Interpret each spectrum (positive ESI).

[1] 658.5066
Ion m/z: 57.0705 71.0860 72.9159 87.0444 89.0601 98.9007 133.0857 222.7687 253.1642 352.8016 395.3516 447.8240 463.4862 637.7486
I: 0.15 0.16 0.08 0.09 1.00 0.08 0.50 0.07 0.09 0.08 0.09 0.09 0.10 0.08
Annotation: Assigned ions: 463.4862 C32H63O+, 253.1642 C11H25O6+, 133.0857 C6H13O3+, 89.0601 C4H9O2+, 71.0860 C5H11+, 57.0705 C4H9+. Likely formula C33H68O11 ([M+NH4]+, ion C33H72NO11+). Class: Organooxygen compounds. Confidence 0.94. Retention time: 10.2 min.
Ranked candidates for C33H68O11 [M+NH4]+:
  C13-Alcohol-10-ethoxylate, CCCCCCCCCCCCCOCCOCCOCCOCCOCCOCCOCCOCCOCCOCCO 52%
  CC(C)CCCCCCCCCCOCCOCCOCCOCCOCCOCCOCCOCCOCCOCCO 5%
  other 43%

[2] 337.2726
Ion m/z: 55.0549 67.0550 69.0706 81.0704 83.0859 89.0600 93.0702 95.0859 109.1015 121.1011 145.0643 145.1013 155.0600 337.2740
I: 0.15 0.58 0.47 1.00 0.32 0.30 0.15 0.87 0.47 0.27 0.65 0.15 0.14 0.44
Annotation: Fragment formulas: 145.0643 C10H9O+, 109.1015 C8H13+, 95.0859 C7H11+, 81.0704 C6H9+, 69.0706 C5H9+, 67.0550 C5H7+. Ion formula C21H37O3+; adduct and structure open. Confidence 0.99. Retention time: 10.6 min.

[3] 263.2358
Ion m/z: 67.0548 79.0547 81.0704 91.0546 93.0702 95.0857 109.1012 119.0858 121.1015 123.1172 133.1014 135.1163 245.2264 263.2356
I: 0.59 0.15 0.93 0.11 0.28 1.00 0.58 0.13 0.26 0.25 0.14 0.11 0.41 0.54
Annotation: Peaks explained: 95.0857 C7H11+, 81.0704 C6H9+, 67.0548 C5H7+. Ion formula C18H31O+; adduct and structure open. Class: Fatty Acyls. Confidence 1.00. Retention time: 10.7 min.

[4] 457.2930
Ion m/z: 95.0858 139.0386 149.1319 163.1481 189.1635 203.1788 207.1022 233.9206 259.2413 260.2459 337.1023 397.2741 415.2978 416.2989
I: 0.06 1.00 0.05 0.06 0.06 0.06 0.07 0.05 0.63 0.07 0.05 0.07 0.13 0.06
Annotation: Fragments: 397.2741 C26H37O3+, 259.2413 C19H31+, 139.0386 C7H7O3+. Likely formula C28H40O5 ([M+H]+, ion C28H41O5+). Class: Naphthopyrans. Confidence 0.85. Retention time: 10.9 min.
Ranked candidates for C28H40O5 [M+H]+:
  Aszonapyrone A, C=C1CCC2C(C)(CCC3C(C)(C)C(OC(C)=O)CCC32C)C1Cc1c(O)cc(C)oc1=O 30%
  Chevalone C, CC(=O)OC1CCC2(C)C(CCC3(C)C4Cc5c(oc(C)cc5=O)OC4(C)CCC32)C1(C)C 24%
  Chevalone B, CC(=O)OC1CCC2(C)C(CCC3(C)C4Cc5c(cc(C)oc5=O)OC4(C)CCC32)C1(C)C 14%
  Sartorypyrone A, C=C1CCC(OC(C)=O)C(C)(C)C1CCC(C)=CCCC(C)=CCc1c(O)cc(C)oc1=O 8%
  sartorypyrone G, C=C1CCC2C(C)(C)C(OC(C)=O)CCC2(C)C1CCC(C)=CCc1c(O)cc(C)oc1=O 6%
  other 18%

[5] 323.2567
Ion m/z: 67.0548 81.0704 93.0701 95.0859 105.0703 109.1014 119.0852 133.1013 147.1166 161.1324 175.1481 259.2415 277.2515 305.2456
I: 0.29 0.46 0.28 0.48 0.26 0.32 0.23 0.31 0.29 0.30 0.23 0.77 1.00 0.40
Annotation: Fragments: 277.2515 C19H33O+, 259.2415 C19H31+. Ion formula C20H35O3+; adduct and structure open. Confidence 1.00. Retention time: 11.1 min.

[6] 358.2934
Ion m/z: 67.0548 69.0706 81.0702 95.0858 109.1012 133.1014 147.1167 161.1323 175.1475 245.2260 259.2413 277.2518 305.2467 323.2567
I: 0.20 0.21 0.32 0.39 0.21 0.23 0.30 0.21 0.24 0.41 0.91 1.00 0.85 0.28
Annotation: Assigned ions: 277.2518 C19H33O+, 259.2413 C19H31+. Level 3: related to the [M+NH4]+ ion of Nephrosteranic acid, CCCCCCCCCCCC1OC(=O)C(C)C1C(=O)O, with +C3H6 (+42.0470 Da). So [M+NH4]+ of C20H36O4. The link is tentative. Retention time: 11.1 min.

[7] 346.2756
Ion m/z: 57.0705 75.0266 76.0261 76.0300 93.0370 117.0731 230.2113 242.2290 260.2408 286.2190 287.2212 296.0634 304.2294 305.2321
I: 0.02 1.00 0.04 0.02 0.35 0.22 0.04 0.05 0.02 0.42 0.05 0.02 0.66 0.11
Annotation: No confident match or formula. Retention time: 11.2 min.

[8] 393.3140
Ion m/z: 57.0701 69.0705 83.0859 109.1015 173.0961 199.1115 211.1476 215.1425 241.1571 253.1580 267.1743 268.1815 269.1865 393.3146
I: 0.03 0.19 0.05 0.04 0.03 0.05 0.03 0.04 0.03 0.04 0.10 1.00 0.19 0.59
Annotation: Assigned ions: 267.1743 C19H23O+, 199.1115 C14H15O+, 83.0859 C6H11+, 69.0705 C5H9+. Ion formula C28H41O+; adduct and structure open. Confidence 0.95. Retention time: 11.2 min.

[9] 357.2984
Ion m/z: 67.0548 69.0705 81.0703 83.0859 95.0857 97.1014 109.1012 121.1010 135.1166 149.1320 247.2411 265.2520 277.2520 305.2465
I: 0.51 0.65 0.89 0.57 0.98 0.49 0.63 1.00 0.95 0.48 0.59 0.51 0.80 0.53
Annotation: Main product ions: 121.1010 C9H13+, 95.0857 C7H11+. [M+H]+ of MG 18:1, C21H40O4. Confidence 0.94. Retention time: 11.2 min.

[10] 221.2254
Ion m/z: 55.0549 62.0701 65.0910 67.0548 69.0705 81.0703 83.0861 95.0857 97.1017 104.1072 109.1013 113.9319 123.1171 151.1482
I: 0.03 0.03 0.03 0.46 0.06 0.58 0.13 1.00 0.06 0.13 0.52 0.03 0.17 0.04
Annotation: Main product ions: 109.1013 C8H13+, 95.0857 C7H11+, 81.0703 C6H9+. Ion formula C16H29+; adduct and structure open. Confidence 1.00. Retention time: 11.3 min.

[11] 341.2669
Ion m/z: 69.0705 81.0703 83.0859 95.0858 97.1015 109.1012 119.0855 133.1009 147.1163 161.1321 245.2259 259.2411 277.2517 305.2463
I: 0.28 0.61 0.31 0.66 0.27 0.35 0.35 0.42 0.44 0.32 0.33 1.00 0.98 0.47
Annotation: Fragments: 277.2517 C19H33O+, 259.2411 C19H31+. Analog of Nephrosteranic acid (CCCCCCCCCCCC1OC(=O)C(C)C1C(=O)O); mass difference +42.0470, +C3H6. Formula C20H36O4, [M+H]+. Most simply C3H6 more (longer chain), position undetermined. Treat the relationship as a lead only. Retention time: 11.3 min.

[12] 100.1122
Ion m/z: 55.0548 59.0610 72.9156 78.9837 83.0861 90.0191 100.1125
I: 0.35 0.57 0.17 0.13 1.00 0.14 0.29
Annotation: Fragment formulas: 83.0861 C6H11+, 55.0548 C4H7+. Ion formula C6H14N+; adduct and structure open. Class: Organonitrogen compounds. Confidence 1.00. Retention time: 11.5 min.

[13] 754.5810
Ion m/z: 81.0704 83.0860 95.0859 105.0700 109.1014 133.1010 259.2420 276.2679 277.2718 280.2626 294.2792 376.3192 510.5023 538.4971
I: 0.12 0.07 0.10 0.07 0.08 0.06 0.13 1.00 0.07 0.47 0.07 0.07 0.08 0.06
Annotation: Peaks explained: 510.5023 C36H64N+, 280.2626 C18H34NO+, 276.2679 C19H34N+, 259.2420 C19H31+, 95.0859 C7H11+, 81.0704 C6H9+. Likely formula C43H79NO9 ([M+H]+, ion C43H80NO9+). Confidence 0.92. Retention time: 11.9 min.

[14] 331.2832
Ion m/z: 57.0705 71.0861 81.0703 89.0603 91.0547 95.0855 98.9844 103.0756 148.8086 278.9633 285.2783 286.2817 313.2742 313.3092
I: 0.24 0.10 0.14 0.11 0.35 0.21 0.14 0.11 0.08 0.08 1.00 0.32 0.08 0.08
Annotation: Ion formula C19H39O4+; adduct and structure open. Confidence 0.99. Retention time: 12.1 min.

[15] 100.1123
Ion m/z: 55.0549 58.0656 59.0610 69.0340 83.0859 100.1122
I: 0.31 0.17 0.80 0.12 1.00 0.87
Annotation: Peaks explained: 83.0859 C6H11+, 55.0549 C4H7+. Likely formula C6H13N ([M+H]+, ion C6H14N+). Class: Organonitrogen compounds. Confidence 0.94. Retention time: 12.2 min.
Ranked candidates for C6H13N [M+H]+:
  Cyclohexylamine, NC1CCCCC1 34%
  1,2-dimethylcyclobutan-1-amine, CC1CCC1(C)N 7%
  other 59%

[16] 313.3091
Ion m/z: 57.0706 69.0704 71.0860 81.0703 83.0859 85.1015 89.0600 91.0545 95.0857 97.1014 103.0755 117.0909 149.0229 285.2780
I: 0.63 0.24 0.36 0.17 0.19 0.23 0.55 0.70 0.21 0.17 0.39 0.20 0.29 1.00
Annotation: Assigned ions: 285.2780 C18H37O2+, 57.0706 C4H9+. Likely formula C20H40O2 ([M+H]+, ion C20H41O2+). Class: Fatty Acyls. Confidence 0.95. Retention time: 12.2 min.
Ranked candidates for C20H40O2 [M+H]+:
  ethyl stearate, CCCCCCCCCCCCCCCCCC(=O)OCC 34%
  eicosanoate, CCCCCCCCCCCCCCCCCCCC(=O)O 7%
  other 59%

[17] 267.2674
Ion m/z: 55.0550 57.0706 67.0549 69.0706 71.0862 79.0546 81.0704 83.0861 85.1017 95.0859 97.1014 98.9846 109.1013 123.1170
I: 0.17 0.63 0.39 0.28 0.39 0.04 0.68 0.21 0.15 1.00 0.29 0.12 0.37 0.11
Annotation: Assigned ions: 95.0859 C7H11+, 81.0704 C6H9+. Ion formula C18H35O+; adduct and structure open. Confidence 1.00. Retention time: 12.2 min.

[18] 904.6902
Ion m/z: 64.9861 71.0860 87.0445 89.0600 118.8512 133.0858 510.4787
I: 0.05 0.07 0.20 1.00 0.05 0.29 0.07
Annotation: Peaks explained: 133.0858 C6H13O3+, 89.0600 C4H9O2+, 87.0445 C4H7O2+, 71.0860 C5H11+. Likely formula C46H94O15 ([M+NH4]+, ion C46H98NO15+). Class: Organooxygen compounds. Confidence 0.90. Retention time: 12.6 min.
Ranked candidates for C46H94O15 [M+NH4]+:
  CCCCCCCCCCCCCCCCCCOCCOCCOCCOCCOCCOCCOCCOCCOCCOCCOCCOCCOCCOCCO 49%
  other 51%

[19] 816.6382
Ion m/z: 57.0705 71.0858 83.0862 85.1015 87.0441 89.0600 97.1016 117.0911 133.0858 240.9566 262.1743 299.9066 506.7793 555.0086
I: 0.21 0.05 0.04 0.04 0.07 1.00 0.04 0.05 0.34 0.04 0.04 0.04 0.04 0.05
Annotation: Likely formula C42H86O13 ([M+NH4]+, ion C42H90NO13+). Class: Organooxygen compounds. Confidence 0.95. Retention time: 12.7 min.
Ranked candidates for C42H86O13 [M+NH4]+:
  CCCCCCCCCCCCCCCCCCOCCOCCOCCOCCOCCOCCOCCOCCOCCOCCOCCOCCO 49%
  other 51%

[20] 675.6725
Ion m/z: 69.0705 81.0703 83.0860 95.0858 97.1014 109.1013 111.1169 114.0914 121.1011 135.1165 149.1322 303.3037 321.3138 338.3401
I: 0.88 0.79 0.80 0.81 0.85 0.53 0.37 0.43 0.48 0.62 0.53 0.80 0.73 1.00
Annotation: Main product ions: 338.3401 C22H44NO+, 97.1014 C7H13+, 69.0705 C5H9+. Ion formula C44H87N2O2+; adduct and structure open. Class: Fatty Acyls. Confidence 0.99. Retention time: 13.7 min.

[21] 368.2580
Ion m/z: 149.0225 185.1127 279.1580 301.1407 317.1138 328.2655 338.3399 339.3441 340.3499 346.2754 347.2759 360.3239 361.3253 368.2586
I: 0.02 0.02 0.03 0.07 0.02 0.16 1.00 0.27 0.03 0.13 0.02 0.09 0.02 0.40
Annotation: No annotation. Retention time: 13.8 min.

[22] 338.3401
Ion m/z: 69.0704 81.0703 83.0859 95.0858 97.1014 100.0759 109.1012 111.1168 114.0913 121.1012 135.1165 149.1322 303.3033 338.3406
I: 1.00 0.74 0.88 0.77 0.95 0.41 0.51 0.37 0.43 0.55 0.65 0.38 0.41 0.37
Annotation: Main product ions: 97.1014 C7H13+, 83.0859 C6H11+, 69.0704 C5H9+. Ion formula C22H44NO+; adduct and structure open. Class: Fatty Acyls. Confidence 1.00. Retention time: 13.8 min.

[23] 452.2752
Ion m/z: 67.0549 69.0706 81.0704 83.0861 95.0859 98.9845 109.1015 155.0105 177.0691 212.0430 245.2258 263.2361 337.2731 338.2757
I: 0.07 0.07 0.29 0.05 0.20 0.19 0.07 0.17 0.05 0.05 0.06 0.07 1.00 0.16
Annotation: Fragments: 155.0105 C3H8O5P+, 98.9845 H4O4P+, 95.0859 C7H11+, 81.0704 C6H9+. Ion formula C21H43NO7P+; adduct and structure open. Confidence 0.98. Retention time: 14.3 min.

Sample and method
Organisms in the study include: Bacteria, Fungi
MS platform: Q Exactive Plus
Preparation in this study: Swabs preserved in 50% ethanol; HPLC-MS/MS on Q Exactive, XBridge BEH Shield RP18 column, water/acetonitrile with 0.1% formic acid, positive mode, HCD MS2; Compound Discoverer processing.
Material: building material coupon swab
Setting: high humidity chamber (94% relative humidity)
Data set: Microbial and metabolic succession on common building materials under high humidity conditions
Keywords: metabolomics, built environment
MassIVE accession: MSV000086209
